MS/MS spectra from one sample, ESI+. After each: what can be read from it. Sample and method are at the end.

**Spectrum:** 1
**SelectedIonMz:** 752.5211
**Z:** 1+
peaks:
* mz[121.1008]=19 "C9H13+"
* mz[327.2912]=18 "C23H37N+•"
* mz[339.2891]=25 "C21H39O3+"
* mz[480.6628]=16
* mz[519.1757]=20
* mz[611.5046]=100
* mz[656.6418]=17
Call: Level 3: PE 37:5 | C42H74NO8P | [M+H]+. RT 639 s. CE 30.

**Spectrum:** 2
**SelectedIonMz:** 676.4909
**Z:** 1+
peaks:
* mz[81.0696]=16 "C6H9+"
* mz[535.3809]=17
* mz[535.4707]=100 "C34H63O4+"
* mz[613.6050]=16
Call: Ion formula C36H71NO8P+; adduct and structure open. Class: Glycerophospholipids. RT 639 s. CE 30.

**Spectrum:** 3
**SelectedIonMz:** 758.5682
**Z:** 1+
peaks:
* mz[86.0966]=4 "C5H12N+"
* mz[124.9999]=2
* mz[184.0517]=4
* mz[184.0732]=100 "C5H15NO4P+"
* mz[264.2697]=2
Call: PC 34:2, C42H80NO8P, [M+H]+; phosphatidylcholine by its class-specific fragments. RT 640 s. CE 30.

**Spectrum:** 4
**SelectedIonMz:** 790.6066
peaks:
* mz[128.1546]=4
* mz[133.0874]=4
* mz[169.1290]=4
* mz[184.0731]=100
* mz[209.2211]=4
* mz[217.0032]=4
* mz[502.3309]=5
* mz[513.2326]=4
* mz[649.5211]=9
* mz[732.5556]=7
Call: Unknown. RT 640 s. CE 30.

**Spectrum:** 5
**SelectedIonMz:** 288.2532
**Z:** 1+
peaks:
* mz[60.9604]=18
* mz[88.0755]=35 "C4H10NO+"
* mz[106.0859]=100 "C4H12NO2+"
* mz[114.1257]=17
* mz[227.2009]=34 "C14H27O2+ loss of C2H7NO"
* mz[231.1304]=18
Call: [M+H]+ of C16H33NO3: Lauryl diethanolamide, CCCCCCCCCCCC(=O)N(CCO)CCO, or an isomer much like it. Class: Fatty Acyls. RT 640 s. CE 30.
Ranked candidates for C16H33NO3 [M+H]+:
- Lauryl diethanolamide, CCCCCCCCCCCC(=O)N(CCO)CCO, p=0.15
- other, p=0.85

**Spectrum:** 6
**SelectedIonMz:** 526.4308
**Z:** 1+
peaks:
* mz[89.0594]=83
* mz[133.0853]=100
* mz[177.1132]=18
* mz[181.8180]=18
* mz[214.0029]=18
* mz[239.1503]=21 "C13H21NO3+•"
* mz[243.7976]=18
* mz[327.2042]=23
Call: Ion formula C27H60NO8+; adduct and structure open. Class: Organooxygen compounds. RT 641 s. CE 30.

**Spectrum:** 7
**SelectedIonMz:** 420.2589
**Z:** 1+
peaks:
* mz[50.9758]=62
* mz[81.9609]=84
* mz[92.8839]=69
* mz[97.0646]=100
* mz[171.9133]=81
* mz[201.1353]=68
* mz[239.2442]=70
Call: No confident match or formula. RT 642 s. CE 30.

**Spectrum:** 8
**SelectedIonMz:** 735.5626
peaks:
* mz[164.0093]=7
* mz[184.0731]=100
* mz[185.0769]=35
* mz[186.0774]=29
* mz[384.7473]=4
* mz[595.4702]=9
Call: Not annotated. RT 642 s. CE 30.

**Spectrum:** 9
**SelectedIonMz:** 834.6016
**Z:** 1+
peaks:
* mz[184.0732]=100 "C5H15NO4P+"
Call: Level 3: PC 40:6 | C48H84NO8P | [M+H]+. Only the total of carbons and double bonds is known. RT 642 s. CE 30.

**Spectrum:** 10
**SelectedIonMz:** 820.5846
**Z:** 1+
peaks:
* mz[86.0963]=3
* mz[184.0734]=100 "C5H15NO4P+"
Call: C47H83NO8P+; most likely C47H82NO8P as [M+H]+. No structure assigned. Class: Glycerophospholipids. RT 643 s. CE 30.

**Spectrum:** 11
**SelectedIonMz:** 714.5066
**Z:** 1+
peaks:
* mz[79.0542]=5 "C6H7+"
* mz[81.0695]=8 "C6H9+"
* mz[83.0856]=5 "C6H11+"
* mz[85.1010]=6 "C6H13+"
* mz[91.0543]=2
* mz[93.0696]=11 "C7H9+"
* mz[95.0853]=10 "C7H11+"
* mz[97.1015]=2
* mz[107.0852]=6 "C8H11+"
* mz[109.1009]=6 "C8H13+"
* mz[121.1008]=7 "C9H13+"
* mz[123.1169]=4 "C9H15+"
* mz[135.1167]=3
* mz[137.1326]=2
* mz[163.1481]=9 "C12H19+"
* mz[239.2367]=6 "C16H31O+"
* mz[243.2116]=4
* mz[304.2635]=4
* mz[313.2737]=27 "C19H37O3+"
* mz[335.2596]=3
* mz[573.4872]=100 "C37H65O4+"
* mz[574.4898]=10
Call: Lipid: PE 34:3 (C39H72NO8P, [M+H]+). Only the total of carbons and double bonds is known. RT 643 s. CE 30.

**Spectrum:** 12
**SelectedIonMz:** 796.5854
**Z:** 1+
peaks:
* mz[86.0965]=4
* mz[184.0731]=100 "C5H15NO4P+"
* mz[185.0771]=4
Call: C45H83NO8P+; most likely C45H82NO8P as [M+H]+. No structure assigned. Class: Glycerophospholipids. RT 643 s. CE 30.

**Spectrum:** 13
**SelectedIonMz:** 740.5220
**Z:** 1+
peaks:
* mz[86.0963]=3
* mz[93.0695]=2
* mz[184.0732]=100 "C5H15NO4P+"
* mz[185.0766]=20
* mz[186.0774]=5
* mz[339.2888]=4
* mz[599.5029]=17 "C39H67O4+"
Call: Ion formula C41H75NO8P+; adduct and structure open. Class: Glycerophospholipids. RT 643 s. CE 30.

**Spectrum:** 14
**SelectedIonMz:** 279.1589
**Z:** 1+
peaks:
* mz[70.9795]=3
* mz[149.0229]=100 "C8H5O3+"
* mz[158.8248]=3
* mz[162.9158]=3
* mz[241.0816]=3
Call: Ion formula C16H23O4+; adduct and structure open. Class: Benzene and substituted derivatives. RT 643 s. CE 30.
Ranked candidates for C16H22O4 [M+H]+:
- Diisobutyl phthalate, CC(C)COC(=O)c1ccccc1C(=O)OCC(C)C, p=0.26
- Dibutyl phthalate, CCCCOC(=O)c1ccccc1C(=O)OCCCC, p=0.06
- Octyl hydrogen phthalate, CCCCCCCCOC(=O)c1ccccc1C(=O)O, p=0.06
- other, p=0.62

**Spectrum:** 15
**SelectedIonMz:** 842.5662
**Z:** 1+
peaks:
* mz[146.9820]=42 "C2H5NaO4P+"
* mz[577.5631]=9
* mz[637.5229]=8
* mz[659.4999]=100
* mz[660.5048]=13
* mz[740.7240]=8
* mz[783.4901]=33 "C44H73NaO8P+ loss of C3H9N"
Call: C47H82NNaO8P+; most likely C47H82NO8P as [M+Na]+. No structure assigned. Class: Glycerophospholipids. RT 644 s. CE 30.

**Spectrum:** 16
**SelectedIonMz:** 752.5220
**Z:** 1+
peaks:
* mz[79.0542]=5 "C6H7+"
* mz[81.0697]=12 "C6H9+"
* mz[83.0853]=4 "C6H11+"
* mz[91.0541]=9 "C7H7+"
* mz[93.0696]=8 "C7H9+"
* mz[95.0853]=17 "C7H11+"
* mz[97.1011]=8 "C7H13+"
* mz[105.0700]=6 "C8H9+"
* mz[107.0854]=4
* mz[109.1012]=9 "C8H13+"
* mz[111.1174]=4
* mz[117.0698]=6 "C9H9+"
* mz[119.0854]=7 "C9H11+"
* mz[121.1013]=5 "C9H13+"
* mz[123.1170]=6 "C9H15+"
* mz[131.0857]=7 "C10H11+"
* mz[133.1014]=5 "C10H13+"
* mz[135.1167]=4
* mz[143.0858]=3
* mz[145.1012]=5 "C11H13+"
* mz[147.1172]=3
* mz[157.1013]=3
* mz[159.1167]=5 "C12H15+"
* mz[173.1330]=4 "C13H17+"
* mz[185.1327]=3
* mz[199.1478]=2
* mz[201.1637]=3
* mz[296.2910]=3
* mz[327.2894]=65 "C20H39O3+"
* mz[327.3392]=2
* mz[328.2602]=3
* mz[381.3015]=4
* mz[611.5028]=100 "C40H67O4+"
* mz[611.6295]=5
* mz[612.5084]=11
* mz[728.2558]=2
Call: Lipid: PE 37:5 (C42H74NO8P, [M+H]+). Sum composition; the individual chains are not resolved. RT 645 s. CE 30.

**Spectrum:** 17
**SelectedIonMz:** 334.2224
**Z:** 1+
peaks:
* mz[97.0648]=100 "C6H9O+"
* mz[101.0597]=55 "C5H9O2+"
* mz[109.0643]=34 "C7H9O+"
* mz[112.8532]=32
* mz[113.0594]=66 "C6H9O2+"
* mz[123.0802]=55 "C8H11O+"
* mz[131.0696]=41 "C6H11O3+"
* mz[151.8969]=35
Call: Ion formula C16H32NO6+; adduct and structure open. RT 645 s. CE 30.

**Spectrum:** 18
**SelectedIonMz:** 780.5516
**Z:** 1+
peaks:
* mz[86.0963]=21 "C5H12N+"
* mz[95.0857]=4 "C7H11+"
* mz[146.9815]=100 "C2H5NaO4P+"
* mz[184.0738]=6
* mz[237.2214]=3
* mz[467.2519]=3
* mz[575.5001]=27 "C35H68NaO4+"
* mz[597.4855]=69
* mz[598.4943]=5
* mz[721.4761]=31 "C39H71NaO8P+ loss of C3H9N"
* mz[722.4815]=3
* mz[780.5490]=22 "C42H80NNaO8P+ (precursor)"
Call: C42H80NNaO8P+; most likely C42H80NO8P as [M+Na]+. No structure assigned. Class: Glycerophospholipids. RT 645 s. CE 30.

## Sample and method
Organism: Caenorhabditis elegans
Mass spectrometer: Thermo Orbitrap ID-X Tribrid
Method: positive mode lipidomics, C18
Time: day 1 adult
Medium: NGM plates with OP50, 51 mM NaCl
Material: whole worms (day 1 adults)
Genotype: osm-8(dr170) mutant
Sample metadata: sample source: C.Elegans tissue
Study: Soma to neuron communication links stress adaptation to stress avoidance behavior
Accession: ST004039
